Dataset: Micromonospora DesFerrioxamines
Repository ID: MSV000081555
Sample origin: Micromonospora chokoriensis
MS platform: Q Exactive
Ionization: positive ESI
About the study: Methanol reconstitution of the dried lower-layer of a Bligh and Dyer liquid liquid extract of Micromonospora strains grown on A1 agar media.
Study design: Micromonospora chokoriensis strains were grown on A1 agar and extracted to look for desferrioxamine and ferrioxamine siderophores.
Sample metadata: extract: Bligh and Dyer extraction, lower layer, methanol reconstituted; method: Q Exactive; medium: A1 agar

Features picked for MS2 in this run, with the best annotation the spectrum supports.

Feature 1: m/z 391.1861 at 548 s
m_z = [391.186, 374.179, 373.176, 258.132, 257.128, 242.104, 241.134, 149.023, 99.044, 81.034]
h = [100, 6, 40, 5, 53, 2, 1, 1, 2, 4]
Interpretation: C20H27N2O6+; most likely C20H26N2O6 as [M+H]+. No structure assigned.
Assigned peaks: 81.034 = C5H5O+; 257.128 = C15H17N2O2+; 373.176 = C20H25N2O5+ loss of H2O; 391.186 = C20H27N2O6+ precursor

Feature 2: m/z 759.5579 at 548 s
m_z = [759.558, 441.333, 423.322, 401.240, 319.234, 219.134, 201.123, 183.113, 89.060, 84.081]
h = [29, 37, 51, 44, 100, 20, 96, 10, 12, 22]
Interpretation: Ion C38H75N6O9+; neutral C38H74N6O9, RDBE 5; structure open.
Assigned peaks: 84.081 = C5H10N+; 183.113 = C9H15N2O2+; 201.123 = C9H17N2O3+; 219.134 = C9H19N2O4+; 319.234 = C14H31N4O4+; 401.240 = C18H33N4O6+; 423.322 = C24H43N2O4+; 441.333 = C24H45N2O5+; 759.558 = C38H75N6O9+ precursor

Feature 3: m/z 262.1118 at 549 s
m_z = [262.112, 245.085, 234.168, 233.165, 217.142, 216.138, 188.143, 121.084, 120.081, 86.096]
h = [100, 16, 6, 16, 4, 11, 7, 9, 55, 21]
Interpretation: C12H16N5S+; most likely C12H15N5S as [M+H]+. No structure assigned.
Assigned peaks: 86.096 = C5H12N+; 120.081 = C8H10N+; 245.085 = C12H13N4S+ loss of NH3; 262.112 = C12H16N5S+ precursor

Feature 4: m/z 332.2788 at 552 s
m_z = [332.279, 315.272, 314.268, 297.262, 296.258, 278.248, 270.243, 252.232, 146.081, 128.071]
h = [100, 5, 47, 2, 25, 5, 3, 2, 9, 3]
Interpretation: C18H38NO4+; most likely C18H37NO4 as [M+H]+. No structure assigned.
Ranked candidates for C18H37NO4 [M+H]+: CCCCCCCCCCCCC(O)C1NC(CO)C(O)C1O: 21%; batzellaside A, CCCCCCCCCCC(O)CC1CC(O)C(O)C(CO)N1: 18%; 1-dodecyl-2-(hydroxymethyl)piperidine-3,4,5-triol, CCCCCCCCCCCCN1CC(O)C(O)C(O)C1CO: 7%; CCCCCCCCCCC(O)CC1NC(CO)C(O)CC1O (in silico): 3%; other: 51%
Assigned peaks: 128.071 = C6H10NO2+; 146.081 = C6H12NO3+; 252.232 = C16H30NO+ loss of C2H8O3; 270.243 = C16H32NO2+ loss of C2H6O2; 278.248 = C18H32NO+ loss of 3 H2O; 296.258 = C18H34NO2+ loss of 2 H2O; 314.268 = C18H36NO3+ loss of H2O; 332.279 = C18H38NO4+ precursor

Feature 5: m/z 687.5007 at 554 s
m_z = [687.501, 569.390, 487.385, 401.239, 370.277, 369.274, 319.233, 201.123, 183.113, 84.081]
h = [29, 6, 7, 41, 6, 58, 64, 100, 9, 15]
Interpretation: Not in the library, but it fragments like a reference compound (CCCCCCCCCCCCCC(=O)N(O)CCCCCNC(=O)CCC(=O)N(O)CCCCCNC(=O)CCC(=O)N(O)CCCCCN) offset by -42.0470 = -C3H6. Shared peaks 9, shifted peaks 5. Likely C34H66N6O8, observed as [M+H]+. Probably C3H6 fewer (shorter chain); the site is not known. The formula is firmer than the structure.
Assigned peaks: 183.113 = C9H15N2O2+; 201.123 = C9H17N2O3+; 369.274 = C20H37N2O4+; 401.239 = C18H33N4O6+; 569.390 = C29H53N4O7+; 687.501 = C34H67N6O8+ precursor

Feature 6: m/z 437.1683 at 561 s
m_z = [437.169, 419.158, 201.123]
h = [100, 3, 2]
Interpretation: C22H26N2NaO6+; most likely C22H26N2O6 as [M+Na]+. No structure assigned. This ion alone may not settle the call.
Assigned peaks: 201.123 = C9H17N2O3+; 419.158 = C22H24N2NaO5+ loss of H2O; 437.169 = C22H26N2NaO6+ precursor

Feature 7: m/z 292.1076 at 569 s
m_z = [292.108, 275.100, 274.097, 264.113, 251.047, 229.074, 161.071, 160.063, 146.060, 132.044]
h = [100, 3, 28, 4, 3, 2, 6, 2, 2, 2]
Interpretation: C17H14N3O2+; most likely C17H13N3O2 as [M+H]+. No structure assigned.
Ranked candidates for C17H13N3O2 [M+H]+: O=C1Nc2ccccc2C1Cc1nc2ccccc2c(=O)[nH]1 (in silico): 16%; O=c1c2ccccc2nc2n1C1Nc3ccccc3C1(O)C2: 5%; other: 79%
Assigned peaks: 132.044 = C8H6NO+; 146.060 = C9H8NO+; 161.071 = C9H9N2O+; 264.113 = C16H14N3O+ loss of CO; 274.097 = C17H12N3O+ loss of H2O; 292.108 = C17H14N3O2+ precursor

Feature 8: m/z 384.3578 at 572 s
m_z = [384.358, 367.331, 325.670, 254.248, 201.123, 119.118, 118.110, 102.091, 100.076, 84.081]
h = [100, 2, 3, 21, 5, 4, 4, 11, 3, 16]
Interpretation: C22H46N3O2+ fits the precursor and fragments; [M+H]+ of C22H45N3O2. Structure not assigned.
Assigned peaks: 84.081 = C5H10N+; 100.076 = C5H10NO+; 102.091 = C5H12NO+; 119.118 = C5H15N2O+; 254.248 = C16H32NO+; 367.331 = C22H43N2O2+ loss of NH3; 384.358 = C22H46N3O2+ precursor

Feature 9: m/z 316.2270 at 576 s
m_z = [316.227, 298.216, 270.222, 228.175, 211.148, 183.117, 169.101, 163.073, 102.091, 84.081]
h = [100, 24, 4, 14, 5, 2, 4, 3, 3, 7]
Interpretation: The ion is C20H30NO2+.
Assigned peaks: 84.081 = C5H10N+; 102.091 = C5H12NO+; 169.101 = C13H13+; 183.117 = C14H15+; 211.148 = C16H19+; 228.175 = C16H22N+ loss of C4H8O2; 270.222 = C19H28N+ loss of CH2O2; 298.216 = C20H28NO+ loss of H2O; 316.227 = C20H30NO2+ precursor

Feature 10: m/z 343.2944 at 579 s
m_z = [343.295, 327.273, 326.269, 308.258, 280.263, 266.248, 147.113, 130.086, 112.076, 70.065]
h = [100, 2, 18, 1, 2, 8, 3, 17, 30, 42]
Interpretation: The ion is C19H39N2O3+.
Assigned peaks: 70.065 = C4H8N+; 112.076 = C6H10NO+; 130.086 = C6H12NO2+; 147.113 = C6H15N2O2+; 266.248 = C17H32NO+ loss of C2H7NO2; 326.269 = C19H36NO3+ loss of NH3; 343.295 = C19H39N2O3+ precursor

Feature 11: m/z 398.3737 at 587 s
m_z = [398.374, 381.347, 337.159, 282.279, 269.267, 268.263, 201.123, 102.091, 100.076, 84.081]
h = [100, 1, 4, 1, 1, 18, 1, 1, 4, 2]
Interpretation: Best ion formula, uncertain: C23H48N3O2+.
Assigned peaks: 84.081 = C5H10N+; 100.076 = C5H10NO+; 102.091 = C5H12NO+; 268.263 = C17H34NO+; 282.279 = C18H36NO+; 381.347 = C23H45N2O2+ loss of NH3; 398.374 = C23H48N3O2+ precursor

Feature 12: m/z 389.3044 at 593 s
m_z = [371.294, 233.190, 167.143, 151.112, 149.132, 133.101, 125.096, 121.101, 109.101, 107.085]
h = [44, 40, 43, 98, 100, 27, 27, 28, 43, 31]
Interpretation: The ion is C25H41O3+.
Assigned peaks: 107.085 = C8H11+; 109.101 = C8H13+; 121.101 = C9H13+; 125.096 = C8H13O+; 133.101 = C10H13+; 149.132 = C11H17+; 151.112 = C10H15O+; 167.143 = C11H19O+; 233.190 = C16H25O+; 371.294 = C25H39O2+ loss of H2O

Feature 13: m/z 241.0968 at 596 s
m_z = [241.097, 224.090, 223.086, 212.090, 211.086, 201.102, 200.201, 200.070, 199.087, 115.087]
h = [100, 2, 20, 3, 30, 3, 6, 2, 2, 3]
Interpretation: C14H13N2O2+; most likely C14H12N2O2 as [M+H]+. No structure assigned.
Ranked candidates for C14H12N2O2 [M+H]+: 3-hydroxy-1-(9H-pyrido[3,4-b]indol-1-yl)propan-1-one, O=C(CCO)c1nccc2c1[nH]c1ccccc12 (in silico): 21%; other: 79%
Assigned peaks: 199.087 = C12H11N2O+ loss of C2H2O; 200.070 = C12H10NO2+ loss of C2H3N; 211.086 = C13H11N2O+ loss of CH2O; 223.086 = C14H11N2O+ loss of H2O; 241.097 = C14H13N2O2+ precursor

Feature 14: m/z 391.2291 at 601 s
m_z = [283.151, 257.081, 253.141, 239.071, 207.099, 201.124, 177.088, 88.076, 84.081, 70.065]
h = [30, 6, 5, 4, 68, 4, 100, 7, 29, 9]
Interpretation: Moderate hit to Hexa(methoxymethyl)melamine, COCN(COC)c1nc(N(COC)COC)nc(N(COC)COC)n1; C15H30N6O6 as [M+H]+. The formula is firmer than the structure. Belongs to Organic nitrogen compounds > Organonitrogen compounds.
Assigned peaks: 177.088 = C7H9N6+; 207.099 = C8H11N6O+

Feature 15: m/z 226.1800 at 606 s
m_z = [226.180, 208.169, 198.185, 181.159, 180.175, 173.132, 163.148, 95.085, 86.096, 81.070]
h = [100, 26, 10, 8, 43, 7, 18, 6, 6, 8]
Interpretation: The ion is C13H24NO2+.
Assigned peaks: 81.070 = C6H9+; 86.096 = C5H12N+; 95.085 = C7H11+; 163.148 = C12H19+ loss of CH5NO2; 173.132 = C13H17+ loss of 2 H2O + NH3; 180.175 = C12H22N+ loss of CH2O2; 181.159 = C12H21O+ loss of CH3NO; 198.185 = C12H24NO+ loss of CO; 208.169 = C13H22NO+ loss of H2O; 226.180 = C13H24NO2+ precursor

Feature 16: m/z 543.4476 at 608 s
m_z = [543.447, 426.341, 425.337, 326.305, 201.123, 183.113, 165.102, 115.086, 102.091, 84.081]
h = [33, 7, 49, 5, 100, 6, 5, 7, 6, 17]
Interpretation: C29H59N4O5+; most likely C29H58N4O5 as [M+H]+. No structure assigned. Likely class: Fatty Acyls.
Ranked candidates for C29H58N4O5 [M+H]+: CC(C)CCCCCCCCCCCC(=O)N(O)CCCCCNC(=O)CCC(=O)N(O)CCCCCN (in silico): 16%; CCCCCCCCCCCCCCC(=O)N(O)CCCCCNC(=O)CCC(=O)N(O)CCCCCN (in silico): 3%; other: 81%
Assigned peaks: 84.081 = C5H10N+; 102.091 = C5H12NO+; 115.086 = C5H11N2O+; 165.102 = C9H13N2O+; 183.113 = C9H15N2O2+; 201.123 = C9H17N2O3+; 326.305 = C20H40NO2+; 425.337 = C24H45N2O4+; 543.447 = C29H59N4O5+ precursor

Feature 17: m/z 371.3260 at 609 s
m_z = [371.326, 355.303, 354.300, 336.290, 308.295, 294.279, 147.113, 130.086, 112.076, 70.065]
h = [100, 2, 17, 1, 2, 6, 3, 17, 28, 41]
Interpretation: The ion is C21H43N2O3+.
Assigned peaks: 70.065 = C4H8N+; 112.076 = C6H10NO+; 130.086 = C6H12NO2+; 147.113 = C6H15N2O2+; 294.279 = C19H36NO+ loss of C2H7NO2; 308.295 = C20H38NO+ loss of CH5NO2; 354.300 = C21H40NO3+ loss of NH3; 371.326 = C21H43N2O3+ precursor

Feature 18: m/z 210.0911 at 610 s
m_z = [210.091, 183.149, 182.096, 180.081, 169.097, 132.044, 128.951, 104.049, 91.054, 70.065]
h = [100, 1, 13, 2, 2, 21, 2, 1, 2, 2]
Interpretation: C14H12NO+; most likely C14H11NO as [M+H]+. No structure assigned.
Assigned peaks: 91.054 = C7H7+; 104.049 = C7H6N+; 132.044 = C8H6NO+ loss of C6H6; 180.081 = C13H10N+ loss of CH2O; 182.096 = C13H12N+ loss of CO; 210.091 = C14H12NO+ precursor

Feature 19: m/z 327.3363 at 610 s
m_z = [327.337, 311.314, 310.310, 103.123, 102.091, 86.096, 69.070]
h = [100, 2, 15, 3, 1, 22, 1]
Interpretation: [M+H]+ of C20H42N2O: palmitoylputrescine, CCCCCCCCCCCCCCCC(=O)NCCCCN, or an isomer much like it. Likely class: Fatty Acyls.
Assigned peaks: 86.096 = C5H12N+; 103.123 = C5H15N2+; 310.310 = C20H40NO+ loss of NH3; 327.337 = C20H43N2O+ precursor

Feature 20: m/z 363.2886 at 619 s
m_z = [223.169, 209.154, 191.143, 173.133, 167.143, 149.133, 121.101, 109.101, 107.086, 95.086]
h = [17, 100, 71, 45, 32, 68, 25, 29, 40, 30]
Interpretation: Best ion formula, uncertain: C23H39O3+.
Assigned peaks: 95.086 = C7H11+; 107.086 = C8H11+; 109.101 = C8H13+; 121.101 = C9H13+; 149.133 = C11H17+; 167.143 = C11H19O+; 173.133 = C13H17+; 191.143 = C13H19O+; 209.154 = C13H21O2+; 223.169 = C14H23O2+

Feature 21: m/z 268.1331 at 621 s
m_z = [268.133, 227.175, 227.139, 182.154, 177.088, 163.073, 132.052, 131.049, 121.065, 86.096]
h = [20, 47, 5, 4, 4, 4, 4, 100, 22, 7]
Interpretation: The ion is C17H18NO2+. Likely class: Cinnamic acids and derivatives.
Assigned peaks: 86.096 = C5H12N+; 121.065 = C8H9O+; 131.049 = C9H7O+; 268.133 = C17H18NO2+ precursor

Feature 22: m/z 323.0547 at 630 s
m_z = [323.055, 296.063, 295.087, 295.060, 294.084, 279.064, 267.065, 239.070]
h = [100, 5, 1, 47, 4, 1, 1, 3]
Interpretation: The ion is C18H11O6+.
Ranked candidates for C18H10O6 [M+H]+: 6-Deoxyversicolorin A, O=C1c2cccc(O)c2C(=O)c2c1cc1c(c2O)C2C=COC2O1: 10%; 5,7,12-trihydroxy-3H-tetracene-2,6,11-trione, O=C1C=c2c(O)c3c(c(O)c2=CC1)C(=O)c1c(O)cccc1C3=O: 4%; other: 86%
Assigned peaks: 239.070 = C15H11O3+ loss of C3O3; 295.060 = C17H11O5+ loss of CO; 323.055 = C18H11O6+ precursor

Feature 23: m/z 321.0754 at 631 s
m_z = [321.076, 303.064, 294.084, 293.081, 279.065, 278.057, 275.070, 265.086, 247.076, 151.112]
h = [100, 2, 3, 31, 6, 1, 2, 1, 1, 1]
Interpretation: The ion is C19H13O5+.
Assigned peaks: 265.086 = C17H13O3+ loss of C2O2; 275.070 = C18H11O3+ loss of CH2O2; 279.065 = C17H11O4+ loss of C2H2O; 293.081 = C18H13O4+ loss of CO; 303.064 = C19H11O4+ loss of H2O; 321.076 = C19H13O5+ precursor

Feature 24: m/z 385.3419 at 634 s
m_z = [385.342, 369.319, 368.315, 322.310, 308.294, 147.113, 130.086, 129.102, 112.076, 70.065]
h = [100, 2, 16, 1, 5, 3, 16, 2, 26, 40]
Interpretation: The ion is C22H45N2O3+.
Assigned peaks: 70.065 = C4H8N+; 112.076 = C6H10NO+; 130.086 = C6H12NO2+; 147.113 = C6H15N2O2+; 308.294 = C20H38NO+ loss of C2H7NO2; 368.315 = C22H42NO3+ loss of NH3; 385.342 = C22H45N2O3+ precursor

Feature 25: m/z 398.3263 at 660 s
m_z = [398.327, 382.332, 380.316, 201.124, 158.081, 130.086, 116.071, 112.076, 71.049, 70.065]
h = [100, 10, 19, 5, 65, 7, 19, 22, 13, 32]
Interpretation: Best ion formula, uncertain: C23H44NO4+.
Assigned peaks: 70.065 = C4H8N+; 71.049 = C4H7O+; 112.076 = C6H10NO+; 116.071 = C5H10NO2+; 130.086 = C6H12NO2+; 158.081 = C7H12NO3+; 380.316 = C23H42NO3+ loss of H2O; 398.327 = C23H44NO4+ precursor

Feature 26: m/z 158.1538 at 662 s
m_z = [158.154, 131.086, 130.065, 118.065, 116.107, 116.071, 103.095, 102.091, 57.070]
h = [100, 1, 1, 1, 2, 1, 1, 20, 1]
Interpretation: C9H20NO+; most likely C9H19NO as [M+H]+. No structure assigned.
Assigned peaks: 57.070 = C4H9+; 102.091 = C5H12NO+ loss of C4H8; 116.107 = C6H14NO+ loss of C3H6; 158.154 = C9H20NO+ precursor

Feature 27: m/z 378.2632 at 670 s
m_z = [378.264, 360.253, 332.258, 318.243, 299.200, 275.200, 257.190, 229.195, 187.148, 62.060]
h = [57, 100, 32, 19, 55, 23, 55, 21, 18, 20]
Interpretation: The ion is C22H36NO4+.
Assigned peaks: 62.060 = C2H8NO+; 187.148 = C14H19+; 229.195 = C17H25+; 257.190 = C18H25O+; 275.200 = C18H27O2+; 299.200 = C20H27O2+ loss of C2H9NO2; 318.243 = C20H32NO2+ loss of C2H4O2; 332.258 = C21H34NO2+ loss of CH2O2; 360.253 = C22H34NO3+ loss of H2O; 378.264 = C22H36NO4+ precursor

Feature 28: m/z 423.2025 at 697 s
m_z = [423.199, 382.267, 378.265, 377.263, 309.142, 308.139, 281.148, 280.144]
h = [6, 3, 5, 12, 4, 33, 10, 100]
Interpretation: C23H27N4O4+; most likely C23H26N4O4 as [M+H]+. No structure assigned. Likely class: Carboxylic acids and derivatives.
Ranked candidates for C23H26N4O4 [M+H]+: CCC(C)C(NC(=O)c1cc2c(cn1)[nH]c1ccccc12)C(=O)N1CCCC1C(=O)O: 18%; CC(C)CC(NC(=O)c1cc2c(cn1)[nH]c1ccccc12)C(=O)N1CCCC1C(=O)O: 15%; other: 67%
Assigned peaks: 280.144 = C17H18N3O+; 308.139 = C18H18N3O2+; 423.199 = C23H27N4O4+ precursor

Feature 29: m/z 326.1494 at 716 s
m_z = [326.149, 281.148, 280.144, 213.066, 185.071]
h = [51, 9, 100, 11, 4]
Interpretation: C18H20N3O3+; most likely C18H19N3O3 as [M+H]+. No structure assigned.
Ranked candidates for C18H19N3O3 [M+H]+: CC(C)CC(NC(=O)c1cc2c(cn1)[nH]c1ccccc12)C(=O)O: 9%; CCC(C)C(NC(=O)c1cc2c(cn1)[nH]c1ccccc12)C(=O)O: 5%; other: 86%
Assigned peaks: 213.066 = C12H9N2O2+; 280.144 = C17H18N3O+ loss of CH2O2; 326.149 = C18H20N3O3+ precursor

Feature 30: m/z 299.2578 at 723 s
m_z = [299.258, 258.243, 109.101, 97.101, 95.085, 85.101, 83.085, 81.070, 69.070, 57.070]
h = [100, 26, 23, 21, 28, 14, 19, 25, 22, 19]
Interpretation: The ion is C18H35O3+.
Assigned peaks: 57.070 = C4H9+; 69.070 = C5H9+; 81.070 = C6H9+; 83.085 = C6H11+; 85.101 = C6H13+; 95.085 = C7H11+; 97.101 = C7H13+; 109.101 = C8H13+; 299.258 = C18H35O3+ precursor

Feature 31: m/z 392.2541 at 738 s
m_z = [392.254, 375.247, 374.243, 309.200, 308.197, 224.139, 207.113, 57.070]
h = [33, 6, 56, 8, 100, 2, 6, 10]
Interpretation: C21H34N3O4+; most likely C21H33N3O4 as [M+H]+. No structure assigned.
Ranked candidates for C21H33N3O4 [M+H]+: CC(C)(C)C(=O)Nc1cc(NC(=O)C(C)(C)C)c(O)c(NC(=O)C(C)(C)C)c1 (in silico): 19%; other: 81%
Assigned peaks: 57.070 = C4H9+; 207.113 = C11H15N2O2+; 308.197 = C16H26N3O3+ loss of C5H8O; 374.243 = C21H32N3O3+ loss of H2O; 392.254 = C21H34N3O4+ precursor

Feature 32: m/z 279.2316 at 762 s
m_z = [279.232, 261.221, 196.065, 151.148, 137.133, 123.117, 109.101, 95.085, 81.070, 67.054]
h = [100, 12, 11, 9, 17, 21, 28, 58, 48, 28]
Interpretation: The ion is C18H31O2+.
Assigned peaks: 67.054 = C5H7+; 81.070 = C6H9+; 95.085 = C7H11+; 109.101 = C8H13+; 123.117 = C9H15+; 137.133 = C10H17+; 151.148 = C11H19+; 261.221 = C18H29O+ loss of H2O; 279.232 = C18H31O2+ precursor

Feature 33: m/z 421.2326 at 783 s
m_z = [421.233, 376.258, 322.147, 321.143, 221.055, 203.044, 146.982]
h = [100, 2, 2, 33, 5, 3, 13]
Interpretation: C18H39NaO7P+; most likely C18H39O7P as [M+Na]+. No structure assigned.
Ranked candidates for C18H39O7P [M+Na]+: Tri(butoxyethyl)phosphate, CCCCOCCOP(=O)(OCCOCCCC)OCCOCCCC: 10%; other: 90%
Assigned peaks: 146.982 = C2H5NaO4P+; 203.044 = C6H13NaO4P+; 221.055 = C6H15NaO5P+; 321.143 = C12H27NaO6P+; 421.233 = C18H39NaO7P+ precursor

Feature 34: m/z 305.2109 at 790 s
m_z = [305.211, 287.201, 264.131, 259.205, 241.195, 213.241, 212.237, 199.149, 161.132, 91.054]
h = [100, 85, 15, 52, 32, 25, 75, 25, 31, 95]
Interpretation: The ion is C19H29O3+.
Assigned peaks: 91.054 = C7H7+; 161.132 = C12H17+; 199.149 = C15H19+; 241.195 = C18H25+ loss of CH2O2 + H2O; 259.205 = C18H27O+ loss of CH2O2; 287.201 = C19H27O2+ loss of H2O; 305.211 = C19H29O3+ precursor

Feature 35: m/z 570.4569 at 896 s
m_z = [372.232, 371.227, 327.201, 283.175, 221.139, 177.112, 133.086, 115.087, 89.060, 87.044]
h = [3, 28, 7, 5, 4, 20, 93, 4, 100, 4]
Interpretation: C29H64NO9+; most likely C29H60O9 as [M+NH4]+. No structure assigned. Likely class: Organooxygen compounds.
Ranked candidates for C29H60O9 [M+NH4]+: CCCCCCCCCCCC(C)OCCOCCOCCOCCOCCOCCOCCOCCO: 26%; CCCCCCCCCCCCCOCCOCCOCCOCCOCCOCCOCCOCCO: 14%; CCCCCCCCCCC(CC)OCCOCCOCCOCCOCCOCCOCCOCCO (in silico): 4%; CCCCCCC(CCCCCC)OCCOCCOCCOCCOCCOCCOCCOCCO (in silico): 3%; other: 53%
Assigned peaks: 87.044 = C4H7O2+; 89.060 = C4H9O2+; 133.086 = C6H13O3+; 177.112 = C8H17O4+; 283.175 = C12H27O7+; 327.201 = C14H31O8+; 371.227 = C16H35O9+

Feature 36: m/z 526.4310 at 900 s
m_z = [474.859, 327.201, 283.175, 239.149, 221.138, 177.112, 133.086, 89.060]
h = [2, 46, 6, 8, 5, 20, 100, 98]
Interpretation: C27H60NO8+; most likely C27H56O8 as [M+NH4]+. No structure assigned. Likely class: Organooxygen compounds.
Ranked candidates for C27H56O8 [M+NH4]+: CCCCCCCCCCCCCOCCOCCOCCOCCOCCOCCOCCO: 19%; CCCCCCCCCCCC(C)OCCOCCOCCOCCOCCOCCOCCO (in silico): 10%; other: 71%
Assigned peaks: 239.149 = C10H23O6+; 283.175 = C12H27O7+; 327.201 = C14H31O8+

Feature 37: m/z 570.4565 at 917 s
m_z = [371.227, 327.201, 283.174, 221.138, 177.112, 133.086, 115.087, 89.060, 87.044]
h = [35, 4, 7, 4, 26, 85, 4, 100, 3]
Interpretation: C29H64NO9+; most likely C29H60O9 as [M+NH4]+. No structure assigned. Likely class: Organooxygen compounds.
Ranked candidates for C29H60O9 [M+NH4]+: CCCCCCCCCCCC(C)OCCOCCOCCOCCOCCOCCOCCOCCO: 26%; CCCCCCCCCCCCCOCCOCCOCCOCCOCCOCCOCCOCCO: 14%; CCCCCCCCCCC(CC)OCCOCCOCCOCCOCCOCCOCCOCCO (in silico): 4%; CCCCCCC(CCCCCC)OCCOCCOCCOCCOCCOCCOCCOCCO (in silico): 3%; other: 53%
Assigned peaks: 89.060 = C4H9O2+; 133.086 = C6H13O3+; 177.112 = C8H17O4+; 221.138 = C10H21O5+; 283.174 = C12H27O7+; 327.201 = C14H31O8+; 371.227 = C16H35O9+

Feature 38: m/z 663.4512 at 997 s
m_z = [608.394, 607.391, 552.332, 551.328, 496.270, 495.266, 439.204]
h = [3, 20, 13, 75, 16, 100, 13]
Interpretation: Tris(2,4-di-tert-butylphenyl)phosphate, C42H63O4P, [M+H]+, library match (level 2). SMILES CC(C)(C)c1ccc(OP(=O)(Oc2ccc(C(C)(C)C)cc2C(C)(C)C)Oc2ccc(C(C)(C)C)cc2C(C)(C)C)c(C(C)(C)C)c1 Stereochemistry is not determined.
Assigned peaks: 439.204 = C26H32O4P+; 495.266 = C30H40O4P+; 551.328 = C34H48O4P+; 607.391 = C38H56O4P+ loss of C4H8

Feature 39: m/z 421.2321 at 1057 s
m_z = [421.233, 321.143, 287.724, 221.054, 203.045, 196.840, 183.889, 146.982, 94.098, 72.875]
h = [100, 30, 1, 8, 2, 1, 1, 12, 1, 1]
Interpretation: C18H39NaO7P+; most likely C18H39O7P as [M+Na]+. No structure assigned. Likely class: Organic phosphoric acids and derivatives.
Assigned peaks: 146.982 = C2H5NaO4P+; 203.045 = C6H13NaO4P+; 221.054 = C6H15NaO5P+; 321.143 = C12H27NaO6P+; 421.233 = C18H39NaO7P+ precursor

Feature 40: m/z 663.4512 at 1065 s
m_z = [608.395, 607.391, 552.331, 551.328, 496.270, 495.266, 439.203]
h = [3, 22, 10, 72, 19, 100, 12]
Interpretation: Neutral formula C42H63O4P ([M+H]+); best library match Tris(2,4-di-tert-butylphenyl)phosphate, SMILES CC(C)(C)c1ccc(OP(=O)(Oc2ccc(C(C)(C)C)cc2C(C)(C)C)Oc2ccc(C(C)(C)C)cc2C(C)(C)C)c(C(C)(C)C)c1. Compound class: Organic phosphoric acids and derivatives.
Assigned peaks: 439.203 = C26H32O4P+; 495.266 = C30H40O4P+; 551.328 = C34H48O4P+; 607.391 = C38H56O4P+ loss of C4H8

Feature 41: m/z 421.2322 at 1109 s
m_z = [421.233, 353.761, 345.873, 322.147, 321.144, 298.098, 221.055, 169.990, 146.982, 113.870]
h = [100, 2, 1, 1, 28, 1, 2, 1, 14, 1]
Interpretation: [M+Na]+ of C18H39O7P: Tri(butoxyethyl)phosphate, CCCCOCCOP(=O)(OCCOCCCC)OCCOCCCC, or an isomer much like it. Likely class: Organic phosphoric acids and derivatives.
Ranked candidates for C18H39O7P [M+Na]+: Tri(butoxyethyl)phosphate, CCCCOCCOP(=O)(OCCOCCCC)OCCOCCCC: 39%; other: 61%
Assigned peaks: 146.982 = C2H5NaO4P+; 221.055 = C6H15NaO5P+; 321.144 = C12H27NaO6P+; 421.233 = C18H39NaO7P+ precursor
